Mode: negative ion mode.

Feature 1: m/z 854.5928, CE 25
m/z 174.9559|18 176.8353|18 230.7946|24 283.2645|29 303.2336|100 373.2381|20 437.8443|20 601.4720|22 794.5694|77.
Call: Head-group and chain ions give phosphatidylcholine: PC 18:0_20:4, C46H84NO8P, [M+HCOO]-. Retention time: 22.6 min.
Assigned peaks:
794.5694: C45H81NO8P- (C2H4O2 lost)
601.4720: C37H63NO5-•
373.2381: C23H33O4-
303.2336: C20H31O2-
283.2645: C18H35O2-

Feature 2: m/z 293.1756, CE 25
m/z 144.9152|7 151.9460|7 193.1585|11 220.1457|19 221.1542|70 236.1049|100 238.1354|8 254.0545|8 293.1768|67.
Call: Ion C17H25O4-, likely [M-H]- of C17H26O4; structure open. Retention time: 23.8 min.
Assigned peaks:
293.1768: precursor
236.1049: C13H16O4-•
221.1542: C14H21O2- (C3H4O2 lost)
220.1457: C14H20O2-•
Structure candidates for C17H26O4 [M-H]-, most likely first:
CC(C)(C)C1=CC(O)(CCC(=O)O)C=C(C(C)(C)C)C1=O: 0.36
CCOC(=O)C1=CC(O)(C(C)(C)C)C(=O)C(C(C)(C)C)=C1: 0.04
(3,5-ditert-butyl-4-hydroxyphenyl) 3-hydroxypropanoate, CC(C)(C)c1cc(OC(=O)CCO)cc(C(C)(C)C)c1O: 0.04
none of these: 0.56

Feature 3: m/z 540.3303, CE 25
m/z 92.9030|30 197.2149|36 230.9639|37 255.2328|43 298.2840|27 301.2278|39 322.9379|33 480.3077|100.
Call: LPC 16:0, C24H50NO7P, [M+HCOO]-; lysophosphatidylcholine by its class-specific fragments. The spectrum gives chain length, not branching or attachment site. Retention time: 23.1 min.
Assigned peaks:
480.3077: C23H47NO7P- (C2H4O2 lost)
255.2328: C16H31O2-

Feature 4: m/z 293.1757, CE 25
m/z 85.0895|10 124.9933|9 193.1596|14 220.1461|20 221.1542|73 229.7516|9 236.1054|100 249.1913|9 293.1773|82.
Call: Ion formula C17H25O4-; adduct and structure open. Retention time: 23.6 min.
Assigned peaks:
293.1773: precursor
236.1054: C13H16O4-•
221.1542: C14H21O2- (C3H4O2 lost)
220.1461: C14H20O2-•
193.1596: C13H21O-

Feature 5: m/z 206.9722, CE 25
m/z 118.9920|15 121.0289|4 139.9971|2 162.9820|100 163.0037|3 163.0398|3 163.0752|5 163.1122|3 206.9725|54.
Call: No annotation. Retention time: 23.6 min.

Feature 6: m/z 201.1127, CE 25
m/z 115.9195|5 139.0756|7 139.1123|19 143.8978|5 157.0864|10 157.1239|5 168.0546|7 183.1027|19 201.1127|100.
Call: Ion formula C10H17O4-; adduct and structure open. Retention time: 23.1 min.
Assigned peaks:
201.1127: precursor
183.1027: C10H15O3- (H2O lost)
157.1239: C9H17O2- (CO2 lost)
157.0864: C8H13O3- (C2H4O lost)
139.1123: C9H15O- (CH2O3 lost)
139.0756: C8H11O2- (C2H6O2 lost)

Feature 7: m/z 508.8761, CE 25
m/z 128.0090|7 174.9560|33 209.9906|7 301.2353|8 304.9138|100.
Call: Not annotated. Retention time: 23.2 min.

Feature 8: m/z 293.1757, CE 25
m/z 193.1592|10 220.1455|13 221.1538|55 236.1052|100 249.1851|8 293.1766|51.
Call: Ion C17H25O4-, likely [M-H]- of C17H26O4; structure open. Retention time: 23.7 min.
Assigned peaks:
293.1766: precursor
249.1851: C16H25O2- (CO2 lost)
236.1052: C13H16O4-•
221.1538: C14H21O2- (C3H4O2 lost)
193.1592: C13H21O-
Structure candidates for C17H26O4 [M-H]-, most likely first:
CC(C)(C)C1=CC(O)(CCC(=O)O)C=C(C(C)(C)C)C1=O: 0.37
CCOC(=O)C1=CC(O)(C(C)(C)C)C(=O)C(C(C)(C)C)=C1: 0.04
(3,5-ditert-butyl-4-hydroxyphenyl) 3-hydroxypropanoate, CC(C)(C)c1cc(OC(=O)CCO)cc(C(C)(C)C)c1O: 0.04
none of these: 0.55

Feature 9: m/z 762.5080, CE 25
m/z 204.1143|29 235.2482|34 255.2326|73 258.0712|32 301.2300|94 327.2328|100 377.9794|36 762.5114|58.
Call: Ion C43H73NO8P-, likely [M-H]- of C43H74NO8P; structure open. Retention time: 22.6 min.
Assigned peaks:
762.5114: precursor
327.2328: C22H31O2-
255.2326: C16H31O2-

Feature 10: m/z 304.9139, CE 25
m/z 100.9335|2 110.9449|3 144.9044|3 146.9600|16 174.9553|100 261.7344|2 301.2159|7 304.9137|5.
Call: No confident match or formula. Retention time: 23.0 min.

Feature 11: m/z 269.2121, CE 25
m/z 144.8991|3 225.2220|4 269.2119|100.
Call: Ion formula C16H29O3-; adduct and structure open. Retention time: 23.3 min.
Assigned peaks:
269.2119: precursor
225.2220: C15H29O- (CO2 lost)

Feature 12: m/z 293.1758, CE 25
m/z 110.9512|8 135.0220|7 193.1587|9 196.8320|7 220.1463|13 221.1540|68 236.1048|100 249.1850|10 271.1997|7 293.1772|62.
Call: Ion C17H25O4-, likely [M-H]- of C17H26O4; structure open. Retention time: 22.5 min.
Assigned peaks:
293.1772: precursor
249.1850: C16H25O2- (CO2 lost)
236.1048: C13H16O4-•
221.1540: C14H21O2- (C3H4O2 lost)
220.1463: C14H20O2-•
193.1587: C13H21O-
Structure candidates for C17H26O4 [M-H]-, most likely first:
CC(C)(C)C1=CC(O)(CCC(=O)O)C=C(C(C)(C)C)C1=O: 0.36
CCOC(=O)C1=CC(O)(C(C)(C)C)C(=O)C(C(C)(C)C)=C1: 0.04
(3,5-ditert-butyl-4-hydroxyphenyl) 3-hydroxypropanoate, CC(C)(C)c1cc(OC(=O)CCO)cc(C(C)(C)C)c1O: 0.04
none of these: 0.56

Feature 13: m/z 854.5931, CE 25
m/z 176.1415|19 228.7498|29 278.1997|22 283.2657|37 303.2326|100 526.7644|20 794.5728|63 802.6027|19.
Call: Lipid: PC 18:0_20:4 (C46H84NO8P, [M+HCOO]-). Retention time: 22.8 min.
Assigned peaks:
303.2326: C20H31O2-

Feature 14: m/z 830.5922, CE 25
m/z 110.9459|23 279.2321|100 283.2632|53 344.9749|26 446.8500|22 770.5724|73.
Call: Head-group and chain ions give phosphatidylcholine: PC 18:0_18:2, C44H84NO8P, [M+HCOO]-. Chain lengths come from the fragments; sn-positions and double-bond positions are open. Retention time: 22.6 min.
Assigned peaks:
283.2632: C18H35O2-
279.2321: C18H31O2-

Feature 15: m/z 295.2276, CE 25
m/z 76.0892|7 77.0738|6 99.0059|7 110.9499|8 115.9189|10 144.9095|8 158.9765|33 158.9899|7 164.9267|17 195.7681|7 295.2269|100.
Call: No annotation. Retention time: 22.9 min.

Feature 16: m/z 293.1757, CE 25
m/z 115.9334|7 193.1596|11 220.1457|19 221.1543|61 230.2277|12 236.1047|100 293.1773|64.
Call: Ion C17H25O4-, likely [M-H]- of C17H26O4; structure open. Retention time: 22.6 min.
Assigned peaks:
293.1773: precursor
236.1047: C13H16O4-•
221.1543: C14H21O2- (C3H4O2 lost)
193.1596: C13H21O-
Structure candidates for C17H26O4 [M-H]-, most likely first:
CC(C)(C)C1=CC(O)(CCC(=O)O)C=C(C(C)(C)C)C1=O: 0.36
CCOC(=O)C1=CC(O)(C(C)(C)C)C(=O)C(C(C)(C)C)=C1: 0.04
(3,5-ditert-butyl-4-hydroxyphenyl) 3-hydroxypropanoate, CC(C)(C)c1cc(OC(=O)CCO)cc(C(C)(C)C)c1O: 0.04
none of these: 0.56

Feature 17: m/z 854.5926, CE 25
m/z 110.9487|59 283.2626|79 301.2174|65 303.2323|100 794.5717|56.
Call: phosphatidylcholine; PC 18:0_20:4; C46H84NO8P; [M+HCOO]-. Chain lengths come from the fragments; sn-positions and double-bond positions are open. Retention time: 23.7 min.
Assigned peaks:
794.5717: C45H81NO8P- (C2H4O2 lost)
303.2323: C20H31O2-
301.2174: C20H29O2-

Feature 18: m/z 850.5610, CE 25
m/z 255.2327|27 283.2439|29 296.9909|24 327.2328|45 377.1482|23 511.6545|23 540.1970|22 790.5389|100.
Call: phosphatidylcholine; PC 16:0_22:6; C46H80NO8P; [M+HCOO]-. Retention time: 23.0 min.
Assigned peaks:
790.5389: C45H77NO8P- (C2H4O2 lost)
377.1482: C19H23NO7-•
327.2328: C22H31O2-
255.2327: C16H31O2-

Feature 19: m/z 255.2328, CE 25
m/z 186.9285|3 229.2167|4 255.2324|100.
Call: Ion formula C16H31O2-; adduct and structure open. May be an in-source fragment. Retention time: 22.6 min.
Assigned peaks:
255.2324: precursor
229.2167: C14H29O2- (C2H2 lost)

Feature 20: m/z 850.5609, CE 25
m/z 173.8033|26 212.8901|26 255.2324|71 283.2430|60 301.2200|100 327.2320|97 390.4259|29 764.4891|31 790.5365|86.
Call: PC 16:0_22:6, C46H80NO8P, [M+HCOO]-; phosphatidylcholine by its class-specific fragments. Retention time: 22.4 min.
Assigned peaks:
790.5365: C45H77NO8P- (C2H4O2 lost)
327.2320: C22H31O2-
283.2430: C21H31-
255.2324: C16H31O2-

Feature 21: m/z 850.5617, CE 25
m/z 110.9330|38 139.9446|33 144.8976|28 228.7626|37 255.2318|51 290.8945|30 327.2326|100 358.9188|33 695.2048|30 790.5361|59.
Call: Lipid: PC 16:0_22:6 (C46H80NO8P, [M+HCOO]-). Chain lengths come from the fragments; sn-positions and double-bond positions are open. Retention time: 23.7 min.
Assigned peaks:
327.2326: C22H31O2-
255.2318: C16H31O2-

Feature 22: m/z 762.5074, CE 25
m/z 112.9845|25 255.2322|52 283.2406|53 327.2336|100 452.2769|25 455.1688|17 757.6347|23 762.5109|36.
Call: Ion C43H73NO8P-, likely [M-H]- of C43H74NO8P; structure open. Class: Glycerophospholipids. Retention time: 22.7 min.
Assigned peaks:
762.5109: precursor
452.2769: C21H43NO7P-
327.2336: C22H31O2-
255.2322: C16H31O2-

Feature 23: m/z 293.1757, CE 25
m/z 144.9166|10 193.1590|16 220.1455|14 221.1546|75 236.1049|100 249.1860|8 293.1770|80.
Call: Ion C17H25O4-, likely [M-H]- of C17H26O4; structure open. Retention time: 23.5 min.
Assigned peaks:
293.1770: precursor
249.1860: C16H25O2- (CO2 lost)
236.1049: C13H16O4-•
221.1546: C14H21O2- (C3H4O2 lost)
193.1590: C13H21O-
Structure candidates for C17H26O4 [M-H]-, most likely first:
CC(C)(C)C1=CC(O)(CCC(=O)O)C=C(C(C)(C)C)C1=O: 0.36
CCOC(=O)C1=CC(O)(C(C)(C)C)C(=O)C(C(C)(C)C)=C1: 0.04
(3,5-ditert-butyl-4-hydroxyphenyl) 3-hydroxypropanoate, CC(C)(C)c1cc(OC(=O)CCO)cc(C(C)(C)C)c1O: 0.04
none of these: 0.56

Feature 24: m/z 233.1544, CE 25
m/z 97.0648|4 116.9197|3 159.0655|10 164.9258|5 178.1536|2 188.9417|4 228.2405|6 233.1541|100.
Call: Unknown. Retention time: 22.8 min.

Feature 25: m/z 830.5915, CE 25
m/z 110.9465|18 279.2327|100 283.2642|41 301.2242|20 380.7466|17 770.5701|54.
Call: phosphatidylcholine; PC 18:0_18:2; C44H84NO8P; [M+HCOO]-. Retention time: 23.5 min.
Assigned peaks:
770.5701: C43H81NO8P- (C2H4O2 lost)
283.2642: C18H35O2-
279.2327: C18H31O2-

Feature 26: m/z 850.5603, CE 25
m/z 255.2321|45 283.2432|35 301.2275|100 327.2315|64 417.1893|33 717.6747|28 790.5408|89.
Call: phosphatidylcholine; PC 16:0_22:6; C46H80NO8P; [M+HCOO]-. Double-bond positions are not determined. Retention time: 22.6 min.
Assigned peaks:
790.5408: C45H77NO8P- (C2H4O2 lost)
417.1893: C16H34O10P-
283.2432: C21H31-
255.2321: C16H31O2-

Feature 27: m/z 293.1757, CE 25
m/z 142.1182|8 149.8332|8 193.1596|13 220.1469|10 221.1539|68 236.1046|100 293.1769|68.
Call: Ion formula C17H25O4-; adduct and structure open. Retention time: 23.9 min.
Assigned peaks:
293.1769: precursor
236.1046: C13H16O4-•
221.1539: C14H21O2- (C3H4O2 lost)
220.1469: C14H20O2-•
193.1596: C13H21O-

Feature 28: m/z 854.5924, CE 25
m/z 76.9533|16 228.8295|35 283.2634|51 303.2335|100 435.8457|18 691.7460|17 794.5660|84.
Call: phosphatidylcholine; PC 18:0_20:4; C46H84NO8P; [M+HCOO]-. Chain lengths come from the fragments; sn-positions and double-bond positions are open. Retention time: 22.7 min.
Assigned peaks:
303.2335: C20H31O2-
283.2634: C18H35O2-

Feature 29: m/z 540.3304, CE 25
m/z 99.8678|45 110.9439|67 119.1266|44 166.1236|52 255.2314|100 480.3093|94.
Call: LPC 16:0, C24H50NO7P, [M+HCOO]-; lysophosphatidylcholine by its class-specific fragments. The spectrum gives chain length, not branching or attachment site. Retention time: 23.6 min.
Assigned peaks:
480.3093: C23H47NO7P- (C2H4O2 lost)
166.1236: C10H16NO-

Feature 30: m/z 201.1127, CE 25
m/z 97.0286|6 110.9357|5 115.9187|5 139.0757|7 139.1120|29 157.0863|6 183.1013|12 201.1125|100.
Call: Ion formula C10H17O4-; adduct and structure open. Class: Fatty Acyls. Retention time: 23.6 min.
Assigned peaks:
201.1125: precursor
157.0863: C8H13O3- (C2H4O lost)
139.1120: C9H15O- (CH2O3 lost)
139.0757: C8H11O2- (C2H6O2 lost)
97.0286: C5H5O2-

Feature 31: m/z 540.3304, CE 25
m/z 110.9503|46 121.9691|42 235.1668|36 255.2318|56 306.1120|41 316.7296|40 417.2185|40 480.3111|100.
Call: Lipid: LPC 16:0 (C24H50NO7P, [M+HCOO]-). Branching and the place of the chain on the backbone are not determined. Retention time: 22.8 min.
Assigned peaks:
255.2318: C16H31O2-

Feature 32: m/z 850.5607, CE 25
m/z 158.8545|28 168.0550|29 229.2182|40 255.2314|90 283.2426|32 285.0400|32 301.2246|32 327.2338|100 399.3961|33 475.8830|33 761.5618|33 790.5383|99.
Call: Fragments are those of a phosphatidylcholine. Mass fits PC 16:0_22:6, C46H80NO8P, as [M+HCOO]-. Double-bond positions are not determined. Retention time: 22.7 min.
Assigned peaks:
790.5383: C45H77NO8P- (C2H4O2 lost)
285.0400: C15H9O6-
283.2426: C21H31-

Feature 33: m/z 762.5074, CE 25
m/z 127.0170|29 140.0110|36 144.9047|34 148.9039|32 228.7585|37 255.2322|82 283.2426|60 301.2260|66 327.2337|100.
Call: Lipid: PE 16:0_22:6 (C43H74NO8P, [M-H]-). Retention time: 23.0 min.
Assigned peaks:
327.2337: C22H31O2-
283.2426: C21H31-
255.2322: C16H31O2-
140.0110: C2H7NO4P-
127.0170: C2H8O4P-

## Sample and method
Species: Mus musculus
MS platform: Thermo Q Exactive Plus Orbitrap
Preparation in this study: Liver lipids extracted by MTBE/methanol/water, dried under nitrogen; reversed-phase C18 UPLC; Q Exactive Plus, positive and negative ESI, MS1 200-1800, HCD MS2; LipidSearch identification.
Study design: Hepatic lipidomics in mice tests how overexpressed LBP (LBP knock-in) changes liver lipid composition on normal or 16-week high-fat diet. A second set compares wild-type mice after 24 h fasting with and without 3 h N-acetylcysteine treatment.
Sample metadata: material: liver; treatment: 24 h fasting then N-acetylcysteine; time: 3 h NAC; genotype: wild type; method: negative mode, reversed phase C18
Study: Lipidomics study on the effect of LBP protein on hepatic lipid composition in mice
